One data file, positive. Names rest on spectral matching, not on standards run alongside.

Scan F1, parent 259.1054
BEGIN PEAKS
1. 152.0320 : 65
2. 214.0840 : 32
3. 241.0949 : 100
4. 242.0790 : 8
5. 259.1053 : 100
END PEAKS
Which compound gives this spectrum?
Ion C12H16N2NaO3+, likely [M+Na]+ of C12H16N2O3; structure open. Eluted at 1.2 min.
Candidates for C12H16N2O3 [M+Na]+, with the chance of each: 2-amino-5-(benzylamino)-5-oxopentanoic acid, NC(CCC(=O)NCc1ccccc1)C(=O)O (in silico), p=13% | 2-amino-5-(4-methylanilino)-5-oxopentanoic acid, Cc1ccc(NC(=O)CCC(N)C(=O)O)cc1, p=12% | not listed, p=75%
Assigned peaks: 152.0320 = C5H7NNaO3+ (loss of C7H9N) | 214.0840 = C11H13NNaO2+ (loss of CH3NO) | 241.0949 = C12H14N2NaO2+ (loss of H2O) | 242.0790 = C12H13NNaO3+ (loss of NH3) | 259.1053 = C12H16N2NaO3+ precursor

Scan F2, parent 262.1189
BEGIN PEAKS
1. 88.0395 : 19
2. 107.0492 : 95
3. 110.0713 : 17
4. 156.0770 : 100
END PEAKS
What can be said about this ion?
Ion C13H16N3O3+, likely [M+H]+ of C13H15N3O3; structure open. Class: Carboxylic acids and derivatives. Eluted at 1.1 min.
Assigned peaks: 88.0395 = C3H6NO2+ (loss of C10H10N2O) | 107.0492 = C7H7O+ (loss of C6H9N3O2) | 110.0713 = C5H8N3+ (loss of C8H8O3) | 156.0770 = C6H10N3O2+ (loss of C7H6O)

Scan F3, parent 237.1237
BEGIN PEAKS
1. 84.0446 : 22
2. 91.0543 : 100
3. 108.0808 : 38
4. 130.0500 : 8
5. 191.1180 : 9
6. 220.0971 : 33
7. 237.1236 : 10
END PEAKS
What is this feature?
Composition C12H17N2O3+; not identified further. Eluted at 1.2 min.
Assigned peaks: 84.0446 = C4H6NO+ (loss of C8H11NO2) | 91.0543 = C7H7+ (loss of C5H10N2O3) | 108.0808 = C7H10N+ (loss of C5H7NO3) | 130.0500 = C5H8NO3+ (loss of C7H9N) | 191.1180 = C11H15N2O+ (loss of CH2O2) | 220.0971 = C12H14NO3+ (loss of NH3) | 237.1236 = C12H17N2O3+ precursor

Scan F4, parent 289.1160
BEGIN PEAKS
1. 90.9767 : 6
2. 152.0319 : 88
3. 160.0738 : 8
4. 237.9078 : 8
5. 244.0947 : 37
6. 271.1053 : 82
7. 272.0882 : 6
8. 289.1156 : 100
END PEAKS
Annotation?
Ion C13H18N2NaO4+, likely [M+Na]+ of C13H18N2O4; structure open. Eluted at 0.8 min.
Candidates for C13H18N2O4 [M+Na]+, with the chance of each: gamma-glutamyltyramine, NC(CCC(=O)NCCc1ccc(O)cc1)C(=O)O, p=16% | N5-(4-methoxybenzyl)glutamine, COc1ccc(CNC(=O)CCC(N)C(=O)O)cc1, p=4% | not listed, p=80%
Assigned peaks: 152.0319 = C5H7NNaO3+ (loss of C8H11NO) | 160.0738 = C8H11NNaO+ (loss of C5H7NO3) | 244.0947 = C12H15NNaO3+ (loss of CH3NO) | 271.1053 = C13H16N2NaO3+ (loss of H2O) | 289.1156 = C13H18N2NaO4+ precursor

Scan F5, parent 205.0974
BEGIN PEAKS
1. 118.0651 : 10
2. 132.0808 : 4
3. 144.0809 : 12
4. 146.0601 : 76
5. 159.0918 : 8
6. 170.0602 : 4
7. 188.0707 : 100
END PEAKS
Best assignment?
Level 2: Tryptophan | C11H12N2O2 | [M+H]+ | [nH]1cc(CC(N)C(=O)O)c2ccccc12 The isomer O=C(O)CNCc1c[nH]c2ccccc12 fits about as well. Eluted at 1.1 min.
Assigned peaks: 118.0651 = C8H8N+ (loss of C3H5NO2) | 132.0808 = C9H10N+ (loss of C2H3NO2) | 144.0809 = C10H10N+ (loss of CH3NO2) | 146.0601 = C9H8NO+ (loss of C2H5NO) | 159.0918 = C10H11N2+ (loss of CH2O2) | 170.0602 = C11H8NO+ (loss of H2O + NH3) | 188.0707 = C11H10NO2+ (loss of NH3)

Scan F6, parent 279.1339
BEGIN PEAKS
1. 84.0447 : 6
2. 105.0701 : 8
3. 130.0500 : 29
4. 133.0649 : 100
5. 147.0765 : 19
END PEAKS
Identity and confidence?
Ion C14H19N2O4+, likely [M+H]+ of C14H18N2O4; structure open. Class: Carboxylic acids and derivatives. Eluted at 1.3 min.
Candidates for C14H18N2O4 [M+H]+, with the chance of each: NC(=O)CCC(NCC=Cc1ccc(O)cc1)C(=O)O (in silico), p=8% | NC(CCC(=O)NC1CCOc2ccccc21)C(=O)O (in silico), p=5% | not listed, p=87%
Assigned peaks: 84.0447 = C4H6NO+ (loss of C10H13NO3) | 105.0701 = C8H9+ (loss of C6H10N2O4) | 130.0500 = C5H8NO3+ (loss of C9H11NO) | 133.0649 = C9H9O+ (loss of C5H10N2O3) | 147.0765 = C5H11N2O3+ (loss of C9H8O)

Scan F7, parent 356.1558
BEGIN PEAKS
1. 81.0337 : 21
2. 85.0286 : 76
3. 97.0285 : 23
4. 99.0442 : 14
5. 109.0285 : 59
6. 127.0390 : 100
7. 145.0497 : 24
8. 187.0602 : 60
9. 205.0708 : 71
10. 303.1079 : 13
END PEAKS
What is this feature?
Ion C13H26NO10+, likely [M+NH4]+ of C13H22O10; structure open. Eluted at 1.0 min.
Assigned peaks: 81.0337 = C5H5O+ | 85.0286 = C4H5O2+ | 97.0285 = C5H5O2+ | 99.0442 = C5H7O2+ | 109.0285 = C6H5O2+ | 127.0390 = C6H7O3+ | 145.0497 = C6H9O4+ | 187.0602 = C8H11O5+ (loss of C5H15NO5) | 205.0708 = C8H13O6+ (loss of C5H13NO4) | 303.1079 = C13H19O8+ (loss of 2 H2O + NH3)

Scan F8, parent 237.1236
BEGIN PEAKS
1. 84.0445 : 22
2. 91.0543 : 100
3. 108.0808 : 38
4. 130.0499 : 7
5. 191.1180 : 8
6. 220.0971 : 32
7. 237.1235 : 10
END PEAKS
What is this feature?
Composition C12H17N2O3+; not identified further. Eluted at 1.1 min.
Assigned peaks: 84.0445 = C4H6NO+ (loss of C8H11NO2) | 91.0543 = C7H7+ (loss of C5H10N2O3) | 108.0808 = C7H10N+ (loss of C5H7NO3) | 130.0499 = C5H8NO3+ (loss of C7H9N) | 191.1180 = C11H15N2O+ (loss of CH2O2) | 220.0971 = C12H14NO3+ (loss of NH3) | 237.1235 = C12H17N2O3+ precursor

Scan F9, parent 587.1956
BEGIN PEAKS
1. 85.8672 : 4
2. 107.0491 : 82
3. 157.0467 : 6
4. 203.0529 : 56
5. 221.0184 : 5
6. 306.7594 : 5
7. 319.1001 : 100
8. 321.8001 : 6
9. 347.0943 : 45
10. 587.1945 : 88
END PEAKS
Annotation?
Ion C24H36NaO15+, likely [M+Na]+ of C24H36O15; structure open. Eluted at 1.3 min.
Candidates for C24H36O15 [M+Na]+, with the chance of each: CC(C)(OC1OC(CO)C(O)C(O)C1O)C(O)C(=O)OCc1ccc(OC2OC(CO)C(O)C(O)C2O)cc1, p=45% | CC(C)(O)C(OC1OC(CO)C(O)C(O)C1O)C(=O)OCc1ccc(OC2OC(CO)C(O)C(O)C2O)cc1 (in silico), p=3% | not listed, p=52%
Assigned peaks: 107.0491 = C7H7O+ | 157.0467 = C5H10NaO4+ | 203.0529 = C6H12NaO6+ | 319.1001 = C11H20NaO9+ | 347.0943 = C12H20NaO10+ | 587.1945 = C24H36NaO15+ precursor

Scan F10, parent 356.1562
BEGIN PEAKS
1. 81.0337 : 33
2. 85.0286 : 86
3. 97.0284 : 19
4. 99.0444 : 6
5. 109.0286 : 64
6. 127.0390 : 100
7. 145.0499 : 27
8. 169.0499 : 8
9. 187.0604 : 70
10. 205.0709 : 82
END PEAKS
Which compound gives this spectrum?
Ion C13H26NO10+, likely [M+NH4]+ of C13H22O10; structure open. Eluted at 1.1 min.
Assigned peaks: 81.0337 = C5H5O+ | 85.0286 = C4H5O2+ | 97.0284 = C5H5O2+ | 99.0444 = C5H7O2+ | 109.0286 = C6H5O2+ | 127.0390 = C6H7O3+ | 145.0499 = C6H9O4+ | 169.0499 = C8H9O4+ (loss of C5H17NO6) | 187.0604 = C8H11O5+ (loss of C5H15NO5) | 205.0709 = C8H13O6+ (loss of C5H13NO4)

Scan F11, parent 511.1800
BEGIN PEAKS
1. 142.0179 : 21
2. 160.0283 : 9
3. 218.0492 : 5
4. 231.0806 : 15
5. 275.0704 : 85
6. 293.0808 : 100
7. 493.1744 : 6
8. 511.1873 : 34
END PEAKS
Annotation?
No confident match or formula. Eluted at 1.2 min.

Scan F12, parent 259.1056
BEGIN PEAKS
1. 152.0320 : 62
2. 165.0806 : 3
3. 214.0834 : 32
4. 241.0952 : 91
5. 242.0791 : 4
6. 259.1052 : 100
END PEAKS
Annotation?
Ion C12H16N2NaO3+, likely [M+Na]+ of C12H16N2O3; structure open. Eluted at 1.1 min.
Candidates for C12H16N2O3 [M+Na]+, with the chance of each: 2-amino-5-(benzylamino)-5-oxopentanoic acid, NC(CCC(=O)NCc1ccccc1)C(=O)O (in silico), p=13% | 2-amino-5-(4-methylanilino)-5-oxopentanoic acid, Cc1ccc(NC(=O)CCC(N)C(=O)O)cc1, p=12% | not listed, p=75%
Assigned peaks: 152.0320 = C5H7NNaO3+ (loss of C7H9N) | 214.0834 = C11H13NNaO2+ (loss of CH3NO) | 241.0952 = C12H14N2NaO2+ (loss of H2O) | 259.1052 = C12H16N2NaO3+ precursor

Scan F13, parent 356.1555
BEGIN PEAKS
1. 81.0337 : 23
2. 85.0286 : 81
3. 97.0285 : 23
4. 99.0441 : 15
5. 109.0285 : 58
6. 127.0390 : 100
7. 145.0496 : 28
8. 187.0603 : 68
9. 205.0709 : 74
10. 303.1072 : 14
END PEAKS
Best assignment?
Ion C13H26NO10+, likely [M+NH4]+ of C13H22O10; structure open. Eluted at 0.9 min.
Assigned peaks: 81.0337 = C5H5O+ | 85.0286 = C4H5O2+ | 97.0285 = C5H5O2+ | 99.0441 = C5H7O2+ | 109.0285 = C6H5O2+ | 127.0390 = C6H7O3+ | 145.0496 = C6H9O4+ | 187.0603 = C8H11O5+ (loss of C5H15NO5) | 205.0709 = C8H13O6+ (loss of C5H13NO4) | 303.1072 = C13H19O8+ (loss of 2 H2O + NH3)

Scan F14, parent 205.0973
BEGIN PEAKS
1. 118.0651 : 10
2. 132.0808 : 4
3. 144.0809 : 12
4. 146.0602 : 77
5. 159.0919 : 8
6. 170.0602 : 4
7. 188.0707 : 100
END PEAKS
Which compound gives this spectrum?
[M+H]+, C11H12N2O2, NC(Cc1c[nH]c2ccccc12)C(=O)O, Tryptophan [level 2] The isomer O=C(O)CNCc1c[nH]c2ccccc12 fits about as well. Eluted at 1.2 min.
Assigned peaks: 118.0651 = C8H8N+ (loss of C3H5NO2) | 132.0808 = C9H10N+ (loss of C2H3NO2) | 144.0809 = C10H10N+ (loss of CH3NO2) | 146.0602 = C9H8NO+ (loss of C2H5NO) | 159.0919 = C10H11N2+ (loss of CH2O2) | 170.0602 = C11H8NO+ (loss of H2O + NH3) | 188.0707 = C11H10NO2+ (loss of NH3)

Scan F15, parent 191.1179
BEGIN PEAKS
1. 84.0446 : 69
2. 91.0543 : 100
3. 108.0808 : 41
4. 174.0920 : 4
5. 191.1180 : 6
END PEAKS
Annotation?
Ion C11H15N2O+, likely [M+H]+ of C11H14N2O; structure open. Eluted at 1.1 min.
Assigned peaks: 84.0446 = C4H6NO+ (loss of C7H9N) | 91.0543 = C7H7+ (loss of C4H8N2O) | 108.0808 = C7H10N+ (loss of C4H5NO) | 174.0920 = C11H12NO+ (loss of NH3) | 191.1180 = C11H15N2O+ precursor

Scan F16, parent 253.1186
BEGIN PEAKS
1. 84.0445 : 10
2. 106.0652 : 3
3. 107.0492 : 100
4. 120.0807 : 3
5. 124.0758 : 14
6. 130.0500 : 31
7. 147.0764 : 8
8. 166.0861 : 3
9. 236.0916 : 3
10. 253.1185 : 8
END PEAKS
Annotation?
Ion C12H17N2O4+, likely [M+H]+ of C12H16N2O4; structure open. Eluted at 1.0 min.
Candidates for C12H16N2O4 [M+H]+, with the chance of each: NC(CCC(=O)NCc1ccc(O)cc1)C(=O)O, p=42% | NC(CCC(=O)NCc1ccccc1O)C(=O)O, p=7% | not listed, p=51%
Assigned peaks: 84.0445 = C4H6NO+ (loss of C8H11NO3) | 107.0492 = C7H7O+ (loss of C5H10N2O3) | 124.0758 = C7H10NO+ (loss of C5H7NO3) | 130.0500 = C5H8NO3+ (loss of C7H9NO) | 147.0764 = C5H11N2O3+ (loss of C7H6O) | 253.1185 = C12H17N2O4+ precursor

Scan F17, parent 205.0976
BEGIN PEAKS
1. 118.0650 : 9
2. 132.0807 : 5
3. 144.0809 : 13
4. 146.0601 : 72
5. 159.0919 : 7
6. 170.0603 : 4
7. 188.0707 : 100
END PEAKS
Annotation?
Putatively Tryptophan (C11H12N2O2, [M+H]+): NC(Cc1c[nH]c2ccccc12)C(=O)O The isomer O=C(O)CNCc1c[nH]c2ccccc12 fits about as well. Eluted at 1.3 min.
Assigned peaks: 118.0650 = C8H8N+ (loss of C3H5NO2) | 132.0807 = C9H10N+ (loss of C2H3NO2) | 144.0809 = C10H10N+ (loss of CH3NO2) | 146.0601 = C9H8NO+ (loss of C2H5NO) | 159.0919 = C10H11N2+ (loss of CH2O2) | 170.0603 = C11H8NO+ (loss of H2O + NH3) | 188.0707 = C11H10NO2+ (loss of NH3)

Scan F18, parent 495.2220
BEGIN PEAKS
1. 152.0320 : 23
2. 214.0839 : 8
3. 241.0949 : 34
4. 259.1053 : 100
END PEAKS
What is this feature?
Composition C24H32N4NaO6+; not identified further. Eluted at 1.1 min.
Assigned peaks: 152.0320 = C5H7NNaO3+ | 214.0839 = C11H13NNaO2+ | 241.0949 = C12H14N2NaO2+ | 259.1053 = C12H16N2NaO3+

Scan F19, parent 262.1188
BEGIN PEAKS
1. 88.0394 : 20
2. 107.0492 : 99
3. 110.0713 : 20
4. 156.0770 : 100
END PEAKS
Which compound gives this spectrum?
Ion C13H16N3O3+, likely [M+H]+ of C13H15N3O3; structure open. Class: Carboxylic acids and derivatives. Eluted at 0.8 min.
Assigned peaks: 88.0394 = C3H6NO2+ (loss of C10H10N2O) | 107.0492 = C7H7O+ (loss of C6H9N3O2) | 110.0713 = C5H8N3+ (loss of C8H8O3) | 156.0770 = C6H10N3O2+ (loss of C7H6O)

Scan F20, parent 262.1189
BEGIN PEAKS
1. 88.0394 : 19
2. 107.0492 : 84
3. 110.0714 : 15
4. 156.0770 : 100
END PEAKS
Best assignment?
Ion C13H16N3O3+, likely [M+H]+ of C13H15N3O3; structure open. Eluted at 1.0 min.
Assigned peaks: 88.0394 = C3H6NO2+ (loss of C10H10N2O) | 107.0492 = C7H7O+ (loss of C6H9N3O2) | 110.0714 = C5H8N3+ (loss of C8H8O3) | 156.0770 = C6H10N3O2+ (loss of C7H6O)

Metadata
Organism or sample type: Cucumis melo
Mass spectrometer: Q Exactive
Run details: treatment: uninoculated control; time: 5 days; material: root, middle section
Study: bacterized roots
